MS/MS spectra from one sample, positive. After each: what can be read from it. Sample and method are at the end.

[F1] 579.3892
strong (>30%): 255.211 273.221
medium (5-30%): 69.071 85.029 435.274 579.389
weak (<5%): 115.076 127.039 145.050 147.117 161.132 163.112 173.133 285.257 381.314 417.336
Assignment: Neutral formula C33H54O8 ([M+H]+); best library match Timosaponin a1, SMILES CC1CCC2(OC1)OC1CC3C4CCC5CC(OC6OC(CO)C(O)C(O)C6O)CCC5(C)C4CCC3(C)C1C2C. Isomers are not excluded. Class: Lipids and lipid-like molecules > Steroids and steroid derivatives. Elutes at 5.6 min.
Peak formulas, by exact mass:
- 69.071 = C5H9+
- 85.029 = C4H5O2+
- 115.076 = C6H11O2+
- 145.050 = C6H9O4+
- 147.117 = C11H15+
- 255.211 = C19H27+
- 273.221 = C19H29O+
- 285.257 = C21H33+
- 435.274 = C25H39O6+
- 579.389 = precursor

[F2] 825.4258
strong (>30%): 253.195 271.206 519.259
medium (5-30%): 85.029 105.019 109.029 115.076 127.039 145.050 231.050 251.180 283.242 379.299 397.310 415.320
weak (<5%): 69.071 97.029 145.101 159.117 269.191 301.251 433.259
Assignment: The ion is C42H65O16+. Estimated probability 0.93. Elutes at 5.7 min.
Peak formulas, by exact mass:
- 69.071 = C5H9+
- 85.029 = C4H5O2+
- 97.029 = C5H5O2+
- 105.019 = C3H5O4+
- 109.029 = C6H5O2+
- 115.076 = C6H11O2+
- 145.050 = C6H9O4+
- 145.101 = C11H13+
- 159.117 = C12H15+
- 231.050 = C9H11O7+
- 251.180 = C19H23+
- 253.195 = C19H25+
- 269.191 = C19H25O+
- 271.206 = C19H27O+
- 283.242 = C21H31+
- 379.299 = C27H39O+
- 397.310 = C27H41O2+
- 415.320 = C27H43O3+
- 433.259 = C25H37O6+
- 519.259 = C28H39O9+

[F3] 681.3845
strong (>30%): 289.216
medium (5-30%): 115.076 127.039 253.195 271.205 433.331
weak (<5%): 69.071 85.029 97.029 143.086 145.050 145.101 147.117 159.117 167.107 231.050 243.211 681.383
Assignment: C36H57O12+; most likely C36H56O12 as [M+H]+. No structure assigned. Likely class: Steroids and steroid derivatives. Estimated probability 0.92. Elutes at 5.7 min.
Peak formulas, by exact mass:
- 115.076 = C6H11O2+
- 253.195 = C19H25+
- 271.205 = C19H27O+
- 289.216 = C19H29O2+
- 433.331 = C27H45O4+
- 681.383 = precursor

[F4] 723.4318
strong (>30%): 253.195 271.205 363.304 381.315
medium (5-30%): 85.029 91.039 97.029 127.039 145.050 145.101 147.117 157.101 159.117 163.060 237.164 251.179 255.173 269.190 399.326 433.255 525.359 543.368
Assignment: The ion is C39H63O12+. Likely class: Steroids and steroid derivatives. Estimated probability 0.98. Elutes at 5.7 min.
Peak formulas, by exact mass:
- 85.029 = C4H5O2+
- 91.039 = C3H7O3+
- 97.029 = C5H5O2+
- 145.050 = C6H9O4+
- 145.101 = C11H13+
- 147.117 = C11H15+
- 157.101 = C12H13+
- 159.117 = C12H15+
- 163.060 = C6H11O5+
- 237.164 = C18H21+
- 251.179 = C19H23+
- 253.195 = C19H25+
- 255.173 = C18H23O+
- 269.190 = C19H25O+
- 271.205 = C19H27O+
- 363.304 = C27H39+
- 381.315 = C27H41O+
- 399.326 = C27H43O2+
- 525.359 = C33H49O5+
- 543.368 = C33H51O6+

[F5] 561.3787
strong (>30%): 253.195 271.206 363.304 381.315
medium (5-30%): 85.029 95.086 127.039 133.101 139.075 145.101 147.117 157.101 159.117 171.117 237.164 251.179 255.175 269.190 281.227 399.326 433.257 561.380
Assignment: The ion is C33H53O7+. Likely class: Steroids and steroid derivatives. Estimated probability 0.99. Elutes at 5.7 min.
Peak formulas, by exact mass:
- 85.029 = C4H5O2+
- 95.086 = C7H11+
- 133.101 = C10H13+
- 139.075 = C8H11O2+
- 145.101 = C11H13+
- 147.117 = C11H15+
- 157.101 = C12H13+
- 159.117 = C12H15+
- 171.117 = C13H15+
- 237.164 = C18H21+
- 251.179 = C19H23+
- 253.195 = C19H25+
- 255.175 = C18H23O+
- 269.190 = C19H25O+
- 271.206 = C19H27O+
- 281.227 = C21H29+
- 363.304 = C27H39+
- 381.315 = C27H41O+
- 399.326 = C27H43O2+
- 433.257 = C25H37O6+
- 561.380 = precursor

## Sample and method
Species: Cordyline fruticosa
Acquired on: Orbitrap Fusion
Setting: botanical garden, adult live plants
Material: leaf
Dataset: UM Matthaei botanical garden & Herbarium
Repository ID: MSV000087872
